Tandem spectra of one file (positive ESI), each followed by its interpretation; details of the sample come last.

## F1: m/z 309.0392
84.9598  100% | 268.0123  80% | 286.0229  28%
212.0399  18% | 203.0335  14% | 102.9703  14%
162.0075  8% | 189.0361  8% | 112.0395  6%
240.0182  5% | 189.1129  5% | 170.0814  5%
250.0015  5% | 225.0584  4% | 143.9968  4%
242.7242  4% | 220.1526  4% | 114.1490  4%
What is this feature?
No annotation. Elutes at 2.6 min.

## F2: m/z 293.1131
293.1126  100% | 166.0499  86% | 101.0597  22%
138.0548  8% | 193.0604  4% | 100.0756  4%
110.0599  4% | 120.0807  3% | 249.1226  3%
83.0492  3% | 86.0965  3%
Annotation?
Level 4: C14H17N2O5+. Elutes at 2.8 min.
Peak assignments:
293.1126 C14H17N2O5+ precursor
193.0604 C9H9N2O3+
166.0499 C8H8NO3+
138.0548 C7H8NO2+
120.0807 C8H10N+
110.0599 C6H8NO+
101.0597 C5H9O2+
100.0756 C5H10NO+

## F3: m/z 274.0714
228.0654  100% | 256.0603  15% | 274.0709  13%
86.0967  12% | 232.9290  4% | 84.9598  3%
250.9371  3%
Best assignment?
Ion formula C14H12NO5+; adduct and structure open. (p = 0.95). Elutes at 2.8 min.
Peak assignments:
274.0709 C14H12NO5+ precursor
256.0603 C14H10NO4+ loss of H2O
228.0654 C13H10NO3+ loss of CH2O2

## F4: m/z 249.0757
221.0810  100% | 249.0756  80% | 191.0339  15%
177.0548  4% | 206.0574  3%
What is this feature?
Ion formula C13H13O5+; adduct and structure open. (p = 0.99). Elutes at 2.9 min.
Peak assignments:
249.0756 C13H13O5+ precursor
221.0810 C12H13O4+ loss of CO
191.0339 C10H7O4+ loss of C3H6O

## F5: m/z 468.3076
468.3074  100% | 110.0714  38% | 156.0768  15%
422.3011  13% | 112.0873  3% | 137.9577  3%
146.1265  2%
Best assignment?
Ion formula C24H42N3O6+; adduct and structure open. (p = 0.97). Elutes at 3.2 min.
Peak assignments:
468.3074 C24H42N3O6+ precursor
422.3011 C23H40N3O4+ loss of CH2O2
156.0768 C6H10N3O2+
112.0873 C5H10N3+
110.0714 C5H8N3+
Structure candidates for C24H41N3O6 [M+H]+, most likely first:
O=C(O)CCCCCCCCCCCCCCCC(O)C(=O)NC(Cc1cnc[nH]1)C(=O)O (in silico): 10%
CCCCCCCCC1OOC(CCCCCCCC(=O)NC(Cc2cnc[nH]2)C(=O)O)O1 (in silico): 5%
not listed: 85%

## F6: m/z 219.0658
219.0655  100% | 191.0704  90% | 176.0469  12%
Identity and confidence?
Likely formula C12H10O4 ([M+H]+, ion C12H11O4+). (p = 0.97). Elutes at 3.3 min.
Peak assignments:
219.0655 C12H11O4+ precursor
191.0704 C11H11O3+ loss of CO
176.0469 C10H8O3+•
Structure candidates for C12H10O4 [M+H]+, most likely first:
4-hydroxy-7-methoxy-3-methylnaphthalene-1,2-dione, COc1ccc2c(c1)C(=O)C(=O)C(C)=C2O: 9%
5-hydroxy-2-methoxy-7-methylnaphthalene-1,4-dione, COC1=CC(=O)c2c(O)cc(C)cc2C1=O: 5%
8-Hydroxy-2-methoxy-6-methyl-1,4-naphthoquinone, COC1=CC(=O)c2cc(C)cc(O)c2C1=O: 4%
not listed: 82%

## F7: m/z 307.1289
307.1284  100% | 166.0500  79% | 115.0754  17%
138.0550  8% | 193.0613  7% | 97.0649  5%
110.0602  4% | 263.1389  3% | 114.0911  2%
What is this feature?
Likely formula C15H18N2O5 ([M+H]+, ion C15H19N2O5+). Another ion of the same compound would help confirm this. (p = 0.71). Elutes at 3.3 min.
Peak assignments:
307.1284 C15H19N2O5+ precursor
193.0613 C9H9N2O3+
166.0500 C8H8NO3+
138.0550 C7H8NO2+
115.0754 C6H11O2+
110.0602 C6H8NO+
97.0649 C6H9O+

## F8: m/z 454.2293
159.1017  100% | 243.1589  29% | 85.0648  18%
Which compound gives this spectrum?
Likely formula C19H32O11 ([M+NH4]+, ion C19H36NO11+). (p = 0.99). Elutes at 3.6 min.
Peak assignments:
243.1589 C13H23O4+
159.1017 C8H15O3+
85.0648 C5H9O+

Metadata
Sample origin: Zea mays, Bacillus subtilis
MS platform: Q-Exactive
Preparation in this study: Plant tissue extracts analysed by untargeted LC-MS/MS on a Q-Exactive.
Sample metadata: material: root; time: time point T3
Study: Corn Time Laps II
